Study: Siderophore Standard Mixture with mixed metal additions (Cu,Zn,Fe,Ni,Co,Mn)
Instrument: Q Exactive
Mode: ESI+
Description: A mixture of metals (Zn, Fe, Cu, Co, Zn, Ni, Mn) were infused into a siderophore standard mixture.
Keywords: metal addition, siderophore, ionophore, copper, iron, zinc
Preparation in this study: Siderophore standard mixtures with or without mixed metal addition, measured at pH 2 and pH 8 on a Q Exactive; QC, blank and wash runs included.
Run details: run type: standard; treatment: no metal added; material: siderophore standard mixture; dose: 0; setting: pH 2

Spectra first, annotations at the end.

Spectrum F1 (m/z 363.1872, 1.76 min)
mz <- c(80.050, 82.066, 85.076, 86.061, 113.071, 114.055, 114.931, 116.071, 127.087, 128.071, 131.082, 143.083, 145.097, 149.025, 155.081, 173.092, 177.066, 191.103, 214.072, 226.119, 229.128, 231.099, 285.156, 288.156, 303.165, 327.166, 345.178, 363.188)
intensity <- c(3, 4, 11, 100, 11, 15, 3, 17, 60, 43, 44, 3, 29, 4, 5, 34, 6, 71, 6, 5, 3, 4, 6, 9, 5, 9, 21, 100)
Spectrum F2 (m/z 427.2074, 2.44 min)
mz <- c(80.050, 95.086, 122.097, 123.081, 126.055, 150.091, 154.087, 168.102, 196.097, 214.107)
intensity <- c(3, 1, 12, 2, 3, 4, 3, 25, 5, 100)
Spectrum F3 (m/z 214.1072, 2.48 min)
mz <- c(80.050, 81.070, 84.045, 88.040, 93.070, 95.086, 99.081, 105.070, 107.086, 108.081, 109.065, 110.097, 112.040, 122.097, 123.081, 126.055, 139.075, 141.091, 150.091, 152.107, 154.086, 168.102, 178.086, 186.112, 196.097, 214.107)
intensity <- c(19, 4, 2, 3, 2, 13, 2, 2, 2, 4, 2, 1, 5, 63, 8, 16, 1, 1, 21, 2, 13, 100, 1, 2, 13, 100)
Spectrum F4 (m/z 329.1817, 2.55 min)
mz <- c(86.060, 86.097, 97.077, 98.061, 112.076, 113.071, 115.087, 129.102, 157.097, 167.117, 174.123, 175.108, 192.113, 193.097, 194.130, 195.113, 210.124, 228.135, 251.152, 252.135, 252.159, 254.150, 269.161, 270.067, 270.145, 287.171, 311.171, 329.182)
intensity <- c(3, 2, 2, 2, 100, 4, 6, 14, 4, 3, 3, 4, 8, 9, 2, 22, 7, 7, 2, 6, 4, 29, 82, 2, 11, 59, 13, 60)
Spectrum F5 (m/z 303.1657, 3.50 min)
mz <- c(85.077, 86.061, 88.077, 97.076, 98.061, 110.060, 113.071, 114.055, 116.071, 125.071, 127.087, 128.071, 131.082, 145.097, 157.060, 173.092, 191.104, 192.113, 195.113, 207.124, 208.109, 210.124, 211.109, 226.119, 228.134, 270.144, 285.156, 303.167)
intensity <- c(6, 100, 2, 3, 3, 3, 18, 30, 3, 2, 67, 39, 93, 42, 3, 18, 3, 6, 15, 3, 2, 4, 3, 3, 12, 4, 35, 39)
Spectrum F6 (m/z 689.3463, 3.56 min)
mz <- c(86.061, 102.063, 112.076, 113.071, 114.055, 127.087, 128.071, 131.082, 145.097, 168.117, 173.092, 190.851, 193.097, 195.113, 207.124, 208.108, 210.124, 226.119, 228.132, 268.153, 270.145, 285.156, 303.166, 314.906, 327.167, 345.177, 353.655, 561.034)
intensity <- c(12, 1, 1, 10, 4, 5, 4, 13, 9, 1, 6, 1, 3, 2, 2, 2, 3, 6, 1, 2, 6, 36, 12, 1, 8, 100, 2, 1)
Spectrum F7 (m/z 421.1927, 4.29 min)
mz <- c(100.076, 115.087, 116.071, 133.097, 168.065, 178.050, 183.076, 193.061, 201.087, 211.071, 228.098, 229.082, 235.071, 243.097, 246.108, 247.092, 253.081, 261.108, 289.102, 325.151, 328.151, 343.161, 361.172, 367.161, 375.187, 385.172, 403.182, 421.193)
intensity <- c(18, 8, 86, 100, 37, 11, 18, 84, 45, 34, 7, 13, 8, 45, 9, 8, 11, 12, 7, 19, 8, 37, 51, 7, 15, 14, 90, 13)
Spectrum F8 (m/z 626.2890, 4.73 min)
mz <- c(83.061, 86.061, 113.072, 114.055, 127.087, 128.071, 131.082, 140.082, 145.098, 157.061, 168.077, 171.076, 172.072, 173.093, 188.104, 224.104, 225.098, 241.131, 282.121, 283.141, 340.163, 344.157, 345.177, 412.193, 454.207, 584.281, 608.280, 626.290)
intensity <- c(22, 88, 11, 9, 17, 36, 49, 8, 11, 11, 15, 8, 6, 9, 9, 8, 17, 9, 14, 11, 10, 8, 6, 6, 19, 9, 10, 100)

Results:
F1 (363.1872): C14H27N4O7+; most likely C14H26N4O7 as [M+H]+. No structure assigned.
Ranked candidates for C14H26N4O7 [M+H]+: CC(=O)N(O)CCCC(N)C(=O)NC(CCCN(O)C(C)=O)C(=O)O (in silico) (14%) | not listed (86%)
Peak formulas, by exact mass: 85.076 = C4H9N2+ | 86.061 = C4H8NO+ | 113.071 = C5H9N2O+ | 114.055 = C5H8NO2+ | 116.071 = C5H10NO2+ | 127.087 = C6H11N2O+ | 128.071 = C6H10NO2+ | 131.082 = C5H11N2O2+ | 145.097 = C6H13N2O2+ | 155.081 = C7H11N2O2+ | 173.092 = C7H13N2O3+ | 177.066 = C9H9N2O2+ | 191.103 = C7H15N2O4+ | 214.072 = C9H12NO5+ | 226.119 = C10H16N3O3+ | 285.156 = C12H21N4O4+ (C2H6O3 lost) | 288.156 = C12H22N3O5+ (C2H5NO2 lost) | 327.166 = C14H23N4O5+ (2 H2O lost) | 345.178 = C14H25N4O6+ (H2O lost) | 363.188 = C14H27N4O7+ (precursor)
F2 (427.2074): Ion formula C20H31N2O8+; adduct and structure open. Likely class: Carboxylic acids and derivatives.
Peak formulas, by exact mass: 122.097 = C8H12N+ | 150.091 = C9H12NO+ | 168.102 = C9H14NO2+ | 196.097 = C10H14NO3+ | 214.107 = C10H16NO4+
F3 (214.1072): Putatively kainic acid (C10H15NO4, [M+H]+): C=C(C)C1CNC(C(=O)O)C1CC(=O)O.
Peak formulas, by exact mass: 80.050 = C5H6N+ | 81.070 = C6H9+ | 84.045 = C4H6NO+ | 88.040 = C3H6NO2+ | 93.070 = C7H9+ | 95.086 = C7H11+ | 99.081 = C6H11O+ | 105.070 = C8H9+ | 107.086 = C8H11+ | 108.081 = C7H10N+ | 109.065 = C7H9O+ | 110.097 = C7H12N+ | 112.040 = C5H6NO2+ | 122.097 = C8H12N+ (C2H4O4 lost) | 123.081 = C8H11O+ (C2H5NO3 lost) | 126.055 = C6H8NO2+ (C4H8O2 lost) | 139.075 = C8H11O2+ (C2H5NO2 lost) | 141.091 = C8H13O2+ (C2H3NO2 lost) | 150.091 = C9H12NO+ (CH2O2 + H2O lost) | 152.107 = C9H14NO+ (CH2O3 lost) | 154.086 = C8H12NO2+ from *C1C(C(=C)C)CNC1C(=O)O | 168.102 = C9H14NO2+ (CH2O2 lost) | 178.086 = C10H12NO2+ (2 H2O lost) | 186.112 = C9H16NO3+ (CO lost) | 196.097 = C10H14NO3+ (H2O lost) | 214.107 = C10H16NO4+ (precursor)
F4 (329.1817): Ion formula C14H25N4O5+; adduct and structure open.
Ranked candidates for C14H24N4O5 [M+H]+: CC(=O)NCCCC1NC(=O)C(CCCN(O)C(C)=O)NC1=O (in silico) (18%) | not listed (82%)
Peak formulas, by exact mass: 112.076 = C6H10NO+ | 113.071 = C5H9N2O+ | 115.087 = C5H11N2O+ | 129.102 = C6H13N2O+ | 157.097 = C7H13N2O2+ | 192.113 = C10H14N3O+ | 193.097 = C10H13N2O2+ | 195.113 = C10H15N2O2+ | 210.124 = C10H16N3O2+ | 228.135 = C10H18N3O3+ | 252.135 = C12H18N3O3+ (C2H7NO2 lost) | 254.150 = C12H20N3O3+ (C2H5NO2 lost) | 269.161 = C12H21N4O3+ (C2H4O2 lost) | 270.145 = C12H20N3O4+ (C2H5NO lost) | 287.171 = C12H23N4O4+ (C2H2O lost) | 311.171 = C14H23N4O4+ (H2O lost) | 329.182 = C14H25N4O5+ (precursor)
F5 (303.1657): C12H23N4O5+; most likely C12H22N4O5 as [M+H]+. No structure assigned. Likely class: Carboxylic acids and derivatives.
Ranked candidates for C12H22N4O5 [M+H]+: CC(=O)N(O)CCCC(N)C(=O)NC1CCCN(O)C1=O (in silico) (23%) | not listed (77%)
Peak formulas, by exact mass: 85.077 = C4H9N2+ | 86.061 = C4H8NO+ | 113.071 = C5H9N2O+ | 114.055 = C5H8NO2+ | 127.087 = C6H11N2O+ | 128.071 = C6H10NO2+ | 131.082 = C5H11N2O2+ | 145.097 = C6H13N2O2+ | 173.092 = C7H13N2O3+ | 192.113 = C10H14N3O+ | 195.113 = C10H15N2O2+ | 210.124 = C10H16N3O2+ (C2H7NO3 lost) | 228.134 = C10H18N3O3+ (C2H5NO2 lost) | 285.156 = C12H21N4O4+ (H2O lost) | 303.167 = C12H23N4O5+ (precursor)
F6 (689.3463): Ion formula C28H49N8O12+; adduct and structure open.
Peak formulas, by exact mass: 86.061 = C4H8NO+ | 113.071 = C5H9N2O+ | 127.087 = C6H11N2O+ | 131.082 = C5H11N2O2+ | 145.097 = C6H13N2O2+ | 173.092 = C7H13N2O3+ | 226.119 = C10H16N3O3+ | 270.145 = C12H20N3O4+ | 303.166 = C12H23N4O5+
F7 (421.1927): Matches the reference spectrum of Schizokinen. Formula C16H28N4O9, ion [M+H]+, structure CC(=O)N(O)CCCNC(=O)CC(O)(CC(=O)NCCCN(O)C(C)=O)C(=O)O.
Peak formulas, by exact mass: 100.076 = C5H10NO+ | 115.087 = C5H11N2O+ | 116.071 = C5H10NO2+ from *CCCN(O)C(C)=O | 133.097 = C5H13N2O2+ from *NCCCN(O)C(C)=O | 168.065 = C8H10NO3+ | 178.050 = C9H8NO3+ | 183.076 = C8H11N2O3+ | 193.061 = C9H9N2O3+ | 201.087 = C8H13N2O4+ | 211.071 = C9H11N2O4+ | 228.098 = C9H14N3O4+ | 229.082 = C9H13N2O5+ | 243.097 = C10H15N2O5+ | 246.108 = C9H16N3O5+ | 247.092 = C9H15N2O6+ from *C(O)(CC(=O)NCCCN(O)C(C)=O)C(=O)O | 261.108 = C10H17N2O6+ from *CC(O)(CC(=O)NCCCN(O)C(C)=O)C(=O)O | 289.102 = C11H17N2O7+ from *C(=O)CC(O)(CC(=O)NCCCN(O)C(C)=O)C(=O)O | 328.151 = C14H22N3O6+ (C2H7NO3 lost) | 343.161 = C14H23N4O6+ (C2H6O3 lost) | 361.172 = C14H25N4O7+ (C2H4O2 lost) | 403.182 = C16H27N4O8+ (H2O lost) | 421.193 = C16H29N4O9+ (precursor)
F8 (626.2890): Formula only (level 4): C31H37F2N7O5, [M+H]+.
Peak formulas, by exact mass: 83.061 = C4H7N2+ | 86.061 = C4H8NO+ | 113.072 = C5H9N2O+ | 114.055 = C5H8NO2+ | 127.087 = C6H11N2O+ | 128.071 = C6H10NO2+ | 131.082 = C5H11N2O2+ | 145.098 = C6H13N2O2+ | 171.076 = C7H11N2O3+ | 173.093 = C7H13N2O3+ | 188.104 = C7H14N3O3+ | 225.098 = C9H13N4O3+ | 241.131 = C7H18FN4O4+ | 282.121 = C8H17FN5O5+ | 584.281 = C29H36F2N7O4+ (C2H2O lost) | 608.280 = C31H36F2N7O4+ (H2O lost) | 626.290 = C31H38F2N7O5+ (precursor)
